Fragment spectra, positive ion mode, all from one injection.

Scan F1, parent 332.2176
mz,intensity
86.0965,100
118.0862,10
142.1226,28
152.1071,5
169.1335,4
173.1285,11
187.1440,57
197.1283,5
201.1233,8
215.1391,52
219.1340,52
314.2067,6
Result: Likely formula C15H29N3O5 ([M+H]+, ion C15H30N3O5+). Estimated probability 1.00. RT 1.9 min.
Chance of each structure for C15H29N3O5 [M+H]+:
  Ile-Thr-Val, CCC(C)C(N)C(=O)NC(C(=O)NC(C(=O)O)C(C)C)C(C)O, p=0.28
  Leu-Thr-Val, CC(C)CC(N)C(=O)NC(C(=O)NC(C(=O)O)C(C)C)C(C)O, p=0.18
  not listed, p=0.54
Annotated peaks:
  m/z 314.2067 C15H28N3O4+ (H2O lost)
  m/z 219.1340 C9H19N2O4+
  m/z 215.1391 C10H19N2O3+
  m/z 201.1233 C9H17N2O3+
  m/z 197.1283 C10H17N2O2+
  m/z 187.1440 C9H19N2O2+
  m/z 173.1285 C8H17N2O2+
  m/z 152.1071 C9H14NO+
  m/z 142.1226 C8H16NO+
  m/z 118.0862 C5H12NO2+
  m/z 86.0965 C5H12N+

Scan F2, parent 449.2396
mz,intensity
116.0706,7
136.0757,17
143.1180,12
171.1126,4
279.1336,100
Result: Likely formula C22H32N4O6 ([M+H]+, ion C22H33N4O6+). Estimated probability 0.97. RT 1.9 min.
Chance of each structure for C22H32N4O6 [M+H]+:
  CCC(C)C(NC(=O)CN)C(=O)N1CCCC1C(=O)NC(Cc1ccc(O)cc1)C(=O)O (in silico), p=0.17
  CC(N)C(=O)NC(C(=O)N1CCCC1C(=O)NC(Cc1ccc(O)cc1)C(=O)O)C(C)C (in silico), p=0.03
  CC(C)CC(NC(=O)CN)C(=O)N1CCCC1C(=O)NC(Cc1ccc(O)cc1)C(=O)O (in silico), p=0.03
  not listed, p=0.77
Annotated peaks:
  m/z 279.1336 C14H19N2O4+
  m/z 171.1126 C8H15N2O2+
  m/z 143.1180 C7H15N2O+
  m/z 136.0757 C8H10NO+
  m/z 116.0706 C5H10NO2+

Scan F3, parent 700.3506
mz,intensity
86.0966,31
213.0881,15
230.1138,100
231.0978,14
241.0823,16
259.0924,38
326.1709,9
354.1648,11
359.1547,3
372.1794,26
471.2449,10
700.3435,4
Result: Likely formula C30H49N7O12 ([M+H]+, ion C30H50N7O12+). Estimated probability 0.99. RT 1.9 min.
Chance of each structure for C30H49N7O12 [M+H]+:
  CCC(C)C(NC(=O)C(CCC(=O)O)NC(=O)C(N)CCC(=O)O)C(=O)NC(C(=O)N1CCCC1C(=O)NC(CC(N)=O)C(=O)O)C(C)C, p=0.49
  not listed, p=0.51
Annotated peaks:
  m/z 700.3435 C30H50N7O12+ (precursor)
  m/z 326.1709 C15H24N3O5+
  m/z 259.0924 C10H15N2O6+
  m/z 231.0978 C9H15N2O5+
  m/z 230.1138 C9H16N3O4+
  m/z 213.0881 C10H9N6+
  m/z 86.0966 C5H12N+

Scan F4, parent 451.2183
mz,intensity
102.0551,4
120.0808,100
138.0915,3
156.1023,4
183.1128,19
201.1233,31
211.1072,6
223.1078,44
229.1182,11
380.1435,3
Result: Likely formula C21H30N4O7 ([M+H]+, ion C21H31N4O7+). Class: Polypeptides. Estimated probability 1.00. RT 1.9 min.
Chance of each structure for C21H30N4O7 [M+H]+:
  CC(C)C(NC(=O)C(N)CCC(=O)O)C(=O)NC(Cc1ccccc1)C(=O)NCC(=O)O (in silico), p=0.23
  not listed, p=0.77
Annotated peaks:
  m/z 229.1182 C10H17N2O4+
  m/z 223.1078 C11H15N2O3+
  m/z 211.1072 C10H15N2O3+
  m/z 201.1233 C9H17N2O3+
  m/z 183.1128 C9H15N2O2+
  m/z 156.1023 C8H14NO2+
  m/z 120.0808 C8H10N+
  m/z 102.0551 C4H8NO2+

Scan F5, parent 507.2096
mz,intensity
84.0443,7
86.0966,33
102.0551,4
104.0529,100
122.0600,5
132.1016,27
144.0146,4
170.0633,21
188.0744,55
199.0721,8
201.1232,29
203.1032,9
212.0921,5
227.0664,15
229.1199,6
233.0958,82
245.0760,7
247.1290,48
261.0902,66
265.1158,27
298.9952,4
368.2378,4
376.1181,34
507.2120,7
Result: Likely formula C20H34N4O9S ([M+H]+, ion C20H35N4O9S+). Estimated probability 0.98. RT 2.0 min.
Chance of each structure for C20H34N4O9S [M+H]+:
  CSCCC(N)C(=O)NC(CCC(=O)O)C(=O)NC(CC(=O)O)C(=O)NC(CC(C)C)C(=O)O (in silico), p=0.07
  CCC(C)C(NC(=O)C(CC(=O)O)NC(=O)C(CCC(=O)O)NC(=O)C(N)CCSC)C(=O)O (in silico), p=0.05
  not listed, p=0.88
Annotated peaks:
  m/z 507.2120 C20H35N4O9S+ (precursor)
  m/z 376.1181 C14H22N3O7S+
  m/z 247.1290 C10H19N2O5+
  m/z 245.0760 C9H13N2O6+
  m/z 227.0664 C9H11N2O5+
  m/z 212.0921 C10H14NO4+
  m/z 203.1032 C8H15N2O4+
  m/z 201.1232 C9H17N2O3+
  m/z 199.0721 C8H11N2O4+
  m/z 188.0744 C8H14NO2S+
  m/z 170.0633 C8H12NOS+
  m/z 132.1016 C6H14NO2+
  m/z 122.0600 C7H8NO+
  m/z 104.0529 C4H10NS+
  m/z 86.0966 C5H12N+
  m/z 84.0443 C4H6NO+

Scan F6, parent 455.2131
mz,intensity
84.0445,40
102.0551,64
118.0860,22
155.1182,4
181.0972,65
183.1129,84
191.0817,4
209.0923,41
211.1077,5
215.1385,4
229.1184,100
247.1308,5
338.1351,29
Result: Composition C20H31N4O8+; not identified further. Estimated probability 0.93. RT 2.0 min.
Annotated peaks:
  m/z 338.1351 C15H20N3O6+
  m/z 229.1184 C10H17N2O4+
  m/z 215.1385 C10H19N2O3+
  m/z 211.1077 C10H15N2O3+
  m/z 209.0923 C10H13N2O3+
  m/z 183.1129 C9H15N2O2+
  m/z 181.0972 C9H13N2O2+
  m/z 155.1182 C8H15N2O+
  m/z 118.0860 C5H12NO2+
  m/z 102.0551 C4H8NO2+
  m/z 84.0445 C4H6NO+

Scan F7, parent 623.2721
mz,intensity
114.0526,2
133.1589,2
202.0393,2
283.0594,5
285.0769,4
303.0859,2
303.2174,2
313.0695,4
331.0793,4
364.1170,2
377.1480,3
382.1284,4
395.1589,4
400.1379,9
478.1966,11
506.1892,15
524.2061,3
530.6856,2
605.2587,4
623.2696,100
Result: Level 4: C31H33F3N8O3 | [M+H]+. RT 2.0 min.
Annotated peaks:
  m/z 623.2696 C31H34F3N8O3+ (precursor)
  m/z 605.2587 C31H32F3N8O2+ (H2O lost)
  m/z 506.1892 C29H22F2N7+
  m/z 478.1966 C25H23F3N7+
  m/z 395.1589 C20H22F3N2O3+
  m/z 313.0695 C16H8F3N4+
  m/z 303.2174 C17H27N4O+
  m/z 303.0859 C15H10F3N4+
  m/z 285.0769 C17H9N4O+

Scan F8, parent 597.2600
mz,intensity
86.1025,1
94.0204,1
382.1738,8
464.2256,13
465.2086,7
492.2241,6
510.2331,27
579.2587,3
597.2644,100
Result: Unknown. RT 2.1 min.

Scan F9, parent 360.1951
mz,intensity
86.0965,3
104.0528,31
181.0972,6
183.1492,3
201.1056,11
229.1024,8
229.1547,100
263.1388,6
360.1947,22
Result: Tentative composition C16H30N3O4S+. Estimated probability 0.86. RT 2.1 min.
Annotated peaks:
  m/z 360.1947 C16H30N3O4S+ (precursor)
  m/z 263.1388 C14H19N2O3+ (C2H11NOS lost)
  m/z 229.1547 C11H21N2O3+
  m/z 201.1056 C9H17N2OS+
  m/z 181.0972 C9H13N2O2+
  m/z 104.0528 C4H10NS+

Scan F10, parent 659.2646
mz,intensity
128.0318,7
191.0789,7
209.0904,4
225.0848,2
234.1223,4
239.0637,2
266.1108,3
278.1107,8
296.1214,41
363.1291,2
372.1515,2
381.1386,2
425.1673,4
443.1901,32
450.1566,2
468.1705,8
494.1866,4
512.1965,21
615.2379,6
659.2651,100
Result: Likely formula C28H40N6O11 ([M+Na]+, ion C28H40N6NaO11+). Estimated probability 0.91. RT 2.2 min.
Annotated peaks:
  m/z 659.2651 C28H40N6NaO11+ (precursor)
  m/z 615.2379 C26H36N6NaO10+ (C2H4O lost)
  m/z 512.1965 C19H31N5NaO10+
  m/z 468.1705 C17H27N5NaO9+
  m/z 372.1515 C14H22N5O7+
  m/z 296.1214 C11H19N3NaO5+
  m/z 278.1107 C11H17N3NaO4+
  m/z 266.1108 C10H17N3NaO4+
  m/z 239.0637 C8H12N2NaO5+
  m/z 225.0848 C8H14N2NaO4+
  m/z 209.0904 C8H14N2NaO3+
  m/z 191.0789 C8H12N2NaO2+
  m/z 128.0318 C3H7NNaO3+

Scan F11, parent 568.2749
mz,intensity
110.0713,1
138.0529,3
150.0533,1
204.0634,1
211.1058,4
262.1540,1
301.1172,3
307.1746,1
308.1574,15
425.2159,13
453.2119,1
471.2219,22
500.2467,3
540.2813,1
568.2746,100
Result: Likely formula C27H39N5O7 ([M+Na]+, ion C27H39N5NaO7+). Estimated probability 0.99. RT 2.2 min.
Chance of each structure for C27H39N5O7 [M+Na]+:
  CC(N)C(=O)NC(C(=O)N1CCCC1C(=O)NC(Cc1ccc(O)cc1)C(=O)N1CCCC1C(=O)O)C(C)C, p=0.08
  CC(C)CC(N)C(=O)NCC(=O)N1CCCC1C(=O)NC(Cc1ccc(O)cc1)C(=O)N1CCCC1C(=O)O (in silico), p=0.05
  not listed, p=0.87
Annotated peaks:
  m/z 568.2746 C27H39N5NaO7+ (precursor)
  m/z 500.2467 C23H35N5NaO6+ (C4H4O lost)
  m/z 471.2219 C22H32N4NaO6+ (C5H7NO lost)
  m/z 425.2159 C21H30N4NaO4+
  m/z 301.1172 C14H15N5O3+•
  m/z 211.1058 C8H16N2NaO3+
  m/z 204.0634 C9H11NNaO3+
  m/z 138.0529 C5H9NNaO2+

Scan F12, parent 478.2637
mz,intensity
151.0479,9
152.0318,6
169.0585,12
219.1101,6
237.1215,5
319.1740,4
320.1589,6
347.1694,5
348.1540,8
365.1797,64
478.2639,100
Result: Likely formula C21H37N5O6 ([M+Na]+, ion C21H37N5NaO6+). Estimated probability 0.99. RT 2.2 min.
Annotated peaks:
  m/z 478.2639 C21H37N5NaO6+ (precursor)
  m/z 365.1797 C15H26N4NaO5+
  m/z 347.1694 C15H24N4NaO4+
  m/z 320.1589 C14H23N3NaO4+
  m/z 319.1740 C14H24N4NaO3+
  m/z 237.1215 C10H18N2NaO3+
  m/z 219.1101 C10H16N2NaO2+
  m/z 169.0585 C5H10N2NaO3+
  m/z 152.0318 C5H7NNaO3+
  m/z 151.0479 C5H8N2NaO2+

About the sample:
The study covers: Pseudomonas, Bacillus
Acquired on: Q Exactive
Preparation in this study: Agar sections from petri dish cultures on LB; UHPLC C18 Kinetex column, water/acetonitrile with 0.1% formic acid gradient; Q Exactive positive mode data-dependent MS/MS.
Time: 24 h
Medium: LB agar
Title: Pseud Bac timecourse 2
